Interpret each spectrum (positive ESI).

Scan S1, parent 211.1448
* Masse 123.0913, Int. 8 (C7H11N2+)
* Masse 135.0924, Int. 14 (C8H11N2+)
* Masse 137.0713, Int. 6 (C7H9N2O+)
* Masse 149.0687, Int. 16
* Masse 151.0903, Int. 8
* Masse 163.0876, Int. 51 (C9H11N2O+)
* Masse 164.0948, Int. 100 (C9H12N2O+•)
* Masse 165.1005, Int. 9
* Masse 165.1390, Int. 8 (C10H17N2+)
* Masse 167.0833, Int. 10
* Masse 178.1116, Int. 57 (C10H14N2O+•)
* Masse 179.1149, Int. 10
* Masse 193.1337, Int. 73 (C11H17N2O+)
* Masse 211.1463, Int. 28 (C11H19N2O2+ (precursor))
Interpretation: Ion C11H19N2O2+, likely [M+H]+ of C11H18N2O2; structure open. Observed at 4.0 min.

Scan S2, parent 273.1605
* Masse 130.0647, Int. 18 (C9H8N+)
* Masse 144.0818, Int. 100 (C10H10N+)
* Masse 154.0638, Int. 14
* Masse 156.0822, Int. 35 (C11H10N+)
* Masse 168.0814, Int. 98 (C12H10N+)
* Masse 169.0847, Int. 17
* Masse 170.0963, Int. 13 (C12H12N+)
* Masse 181.0894, Int. 19 (C13H11N+•)
* Masse 196.1130, Int. 64 (C14H14N+)
* Masse 200.1431, Int. 42
* Masse 210.1280, Int. 22 (C15H16N+)
* Masse 213.0803, Int. 19 (C13H11NO2+•)
* Masse 214.0865, Int. 25 (C13H12NO2+)
* Masse 256.1346, Int. 34 (C16H18NO2+)
Interpretation: Ion C16H21N2O2+, likely [M+H]+ of C16H20N2O2; structure open. Observed at 3.9 min.
Possible structures for C16H20N2O2 [M+H]+ (probability): CC(C)CC1NC(C(=O)O)Cc2c1[nH]c1ccccc21: 0.25; CCCCC1NC(C(=O)O)Cc2c1[nH]c1ccccc21: 0.06; CC(C)=CCc1[nH]c2ccccc2c1CC(N)C(=O)O: 0.04; other: 0.65

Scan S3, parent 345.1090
* Masse 213.0650, Int. 18 (C9H11NO5+•)
* Masse 221.0724, Int. 17 (C14H9N2O+)
* Masse 235.0871, Int. 29 (C15H11N2O+)
* Masse 251.0824, Int. 24 (C15H11N2O2+)
* Masse 263.0820, Int. 25 (C16H11N2O2+)
* Masse 265.0972, Int. 40 (C16H13N2O2+)
* Masse 281.0936, Int. 46 (C16H13N2O3+)
* Masse 283.1082, Int. 75 (C16H15N2O3+)
* Masse 291.0765, Int. 30 (C17H11N2O3+)
* Masse 293.0917, Int. 23 (C14H15NO6+•)
* Masse 299.1030, Int. 53 (C16H15N2O4+)
* Masse 309.0876, Int. 100 (C17H13N2O4+)
* Masse 311.1031, Int. 43
* Masse 327.0988, Int. 66 (C17H15N2O5+)
Interpretation: Ion C17H17N2O6+, likely [M+H]+ of C17H16N2O6; structure open. Observed at 4.2 min.

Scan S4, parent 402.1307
* Masse 227.0827, Int. 13 (C13H11N2O2+)
* Masse 237.0683, Int. 14
* Masse 251.0826, Int. 13 (C15H11N2O2+)
* Masse 255.0774, Int. 12 (C14H11N2O3+)
* Masse 263.0839, Int. 13
* Masse 279.0774, Int. 7 (C16H11N2O3+)
* Masse 281.0930, Int. 36 (C16H13N2O3+)
* Masse 291.0777, Int. 28 (C17H11N2O3+)
* Masse 292.0815, Int. 8
* Masse 299.1037, Int. 25 (C16H15N2O4+)
* Masse 309.0879, Int. 100 (C17H13N2O4+)
* Masse 310.0915, Int. 19
* Masse 327.0989, Int. 24 (C17H15N2O5+)
* Masse 384.1180, Int. 23
Interpretation: Ion C19H20N3O7+, likely [M+H]+ of C19H19N3O7; structure open. Observed at 4.2 min.

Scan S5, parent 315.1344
* Masse 120.0813, Int. 26 (C8H10N+)
* Masse 167.0614, Int. 16 (C11H7N2+)
* Masse 185.0714, Int. 41 (C11H9N2O+)
* Masse 211.0870, Int. 45 (C13H11N2O+)
* Masse 212.0905, Int. 7
* Masse 213.0669, Int. 9 (C12H9N2O2+)
* Masse 219.0921, Int. 6 (C15H11N2+)
* Masse 235.0872, Int. 18 (C15H11N2O+)
* Masse 236.0939, Int. 10
* Masse 239.0822, Int. 21 (C14H11N2O2+)
* Masse 247.0875, Int. 23 (C16H11N2O+)
* Masse 265.0980, Int. 11 (C16H13N2O2+)
* Masse 283.1081, Int. 100 (C16H15N2O3+)
* Masse 284.1107, Int. 13
Interpretation: Ion C17H19N2O4+, likely [M+H]+ of C17H18N2O4; structure open. Likely class: Harmala alkaloids. Observed at 3.7 min.
Possible structures for C17H18N2O4 [M+H]+ (probability): COC(CC(=O)c1nccc2c1[nH]c1ccccc12)C(O)CO (in silico): 0.13; other: 0.87

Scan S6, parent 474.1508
* Masse 255.0792, Int. 12 (C17H9N3+•)
* Masse 263.0840, Int. 16
* Masse 279.0778, Int. 12 (C16H11N2O3+)
* Masse 281.0928, Int. 24 (C16H13N2O3+)
* Masse 291.0782, Int. 45 (C17H11N2O3+)
* Masse 299.1002, Int. 21 (C13H17NO7+•)
* Masse 309.0880, Int. 100 (C17H13N2O4+)
* Masse 310.0923, Int. 20
* Masse 315.1924, Int. 24
* Masse 327.0987, Int. 24 (C17H15N2O5+)
* Masse 381.2026, Int. 13
* Masse 429.2242, Int. 26
* Masse 456.1419, Int. 28 (C22H22N3O8+)
* Masse 457.2537, Int. 29
Interpretation: Ion C22H24N3O9+, likely [M+H]+ of C22H23N3O9; structure open. Observed at 4.3 min.
Possible structures for C22H23N3O9 [M+H]+ (probability): O=C(O)CCC(NC(=O)c1cc2c([nH]c3ccccc32)c(C(=O)CC(O)C(O)CO)n1)C(=O)O (in silico): 0.11; other: 0.89

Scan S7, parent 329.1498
* Masse 167.0654, Int. 7
* Masse 185.0711, Int. 26 (C11H9N2O+)
* Masse 211.0874, Int. 96 (C13H11N2O+)
* Masse 212.0904, Int. 12
* Masse 213.0697, Int. 6
* Masse 235.0873, Int. 10 (C15H11N2O+)
* Masse 237.1026, Int. 5 (C15H13N2O+)
* Masse 239.0821, Int. 82 (C14H11N2O2+)
* Masse 240.0868, Int. 9
* Masse 247.0847, Int. 10 (C13H13NO4+•)
* Masse 265.0953, Int. 9
* Masse 283.1083, Int. 100 (C16H15N2O3+)
* Masse 284.1124, Int. 19
* Masse 311.1049, Int. 6
Interpretation: Ion C18H21N2O4+, likely [M+H]+ of C18H20N2O4; structure open. Likely class: Harmala alkaloids. Observed at 3.9 min.
Possible structures for C18H20N2O4 [M+H]+ (probability): CCOC(CC(=O)c1nccc2c1[nH]c1ccccc12)C(O)CO (in silico): 0.12; other: 0.88

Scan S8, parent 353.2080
* Masse 107.0614, Int. 9 (C6H7N2+)
* Masse 119.0602, Int. 3
* Masse 133.0768, Int. 3
* Masse 175.1237, Int. 53 (C11H15N2+)
* Masse 176.1271, Int. 7
* Masse 193.1338, Int. 11 (C11H17N2O+)
* Masse 221.1292, Int. 96 (C12H17N2O2+)
* Masse 222.1327, Int. 11
* Masse 239.1408, Int. 8 (C12H19N2O3+)
* Masse 353.2078, Int. 100 (C18H29N2O5+ (precursor))
Interpretation: Ion C18H29N2O5+, likely [M+H]+ of C18H28N2O5; structure open. Observed at 4.2 min.

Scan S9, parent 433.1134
* Masse 216.1241, Int. 9
* Masse 220.1329, Int. 14
* Masse 232.1332, Int. 9
* Masse 236.1266, Int. 6
* Masse 248.1277, Int. 8
* Masse 250.1448, Int. 9
* Masse 266.1383, Int. 7
* Masse 271.0611, Int. 100 (C15H11O5+)
* Masse 272.0663, Int. 20
* Masse 278.1396, Int. 18
* Masse 296.1512, Int. 6
* Masse 413.2620, Int. 6
* Masse 419.2141, Int. 6
* Masse 430.2047, Int. 6
Interpretation: Ion formula C21H21O10+; adduct and structure open. Observed at 3.9 min.

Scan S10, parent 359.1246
* Masse 195.0565, Int. 14 (C12H7N2O+)
* Masse 213.0673, Int. 21 (C12H9N2O2+)
* Masse 235.0865, Int. 10 (C15H11N2O+)
* Masse 237.0668, Int. 12 (C14H9N2O2+)
* Masse 251.0807, Int. 23 (C12H13NO5+•)
* Masse 255.0770, Int. 10 (C14H11N2O3+)
* Masse 265.0607, Int. 9 (C15H9N2O3+)
* Masse 281.0925, Int. 42 (C16H13N2O3+)
* Masse 283.0710, Int. 14
* Masse 299.1030, Int. 100 (C16H15N2O4+)
* Masse 300.1066, Int. 17
* Masse 309.0891, Int. 25 (C17H13N2O4+)
* Masse 327.0985, Int. 91 (C17H15N2O5+)
* Masse 328.1010, Int. 12
Interpretation: Ion C18H19N2O6+, likely [M+H]+ of C18H18N2O6; structure open. Observed at 4.1 min.

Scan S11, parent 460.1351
* Masse 227.0816, Int. 7 (C13H11N2O2+)
* Masse 251.0824, Int. 8 (C15H11N2O2+)
* Masse 255.0767, Int. 9 (C14H11N2O3+)
* Masse 263.0829, Int. 9 (C16H11N2O2+)
* Masse 279.0777, Int. 9 (C16H11N2O3+)
* Masse 281.0927, Int. 21 (C16H13N2O3+)
* Masse 291.0789, Int. 27 (C17H11N2O3+)
* Masse 299.1040, Int. 19 (C16H15N2O4+)
* Masse 309.0877, Int. 100 (C17H13N2O4+)
* Masse 310.0898, Int. 21
* Masse 327.0977, Int. 39 (C17H15N2O5+)
* Masse 328.1017, Int. 7
* Masse 442.1252, Int. 25 (C21H20N3O8+)
* Masse 443.1294, Int. 7
Interpretation: Ion C21H22N3O9+, likely [M+H]+ of C21H21N3O9; structure open. Observed at 4.2 min.

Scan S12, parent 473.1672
* Masse 251.0824, Int. 10 (C15H11N2O2+)
* Masse 255.0767, Int. 11 (C14H11N2O3+)
* Masse 263.0810, Int. 10
* Masse 279.0764, Int. 14 (C16H11N2O3+)
* Masse 281.0931, Int. 17 (C16H13N2O3+)
* Masse 291.0760, Int. 24 (C14H13NO6+•)
* Masse 299.1025, Int. 15 (C13H17NO7+•)
* Masse 309.0877, Int. 100 (C17H13N2O4+)
* Masse 310.0907, Int. 19
* Masse 326.1132, Int. 8
* Masse 327.0986, Int. 24 (C17H15N2O5+)
* Masse 344.1247, Int. 9 (C17H18N3O5+)
* Masse 407.1356, Int. 14 (C21H19N4O5+)
* Masse 455.1559, Int. 10
Interpretation: Ion C22H25N4O8+, likely [M+H]+ of C22H24N4O8; structure open. Observed at 4.1 min.

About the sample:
Source given for the study: food fermentation metagenome
MS platform: maXis
Study design: Untargeted LC-MS/MS metabolomics of a plate of fermented food samples (pickles, yogurt, tempeh, miso, bread, chocolate, salami and others) from the Global FoodOmics project. Samples are ethanol extracts with no designed treatment comparison; foods differ by type.
Preparation in this study: Standard ethanol extraction; C18 reversed-phase UHPLC, Bruker maXis Impact, positive polarity data-dependent LC-MS/MS.
Dose: 10 uL injection
Material: Soybean_derived_products
Extract: ethanol
Method: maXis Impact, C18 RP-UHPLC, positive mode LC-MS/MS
Food description: 5 Fermented soybean chili paste back
Dataset: GFOP - Food - Plate4 fermented
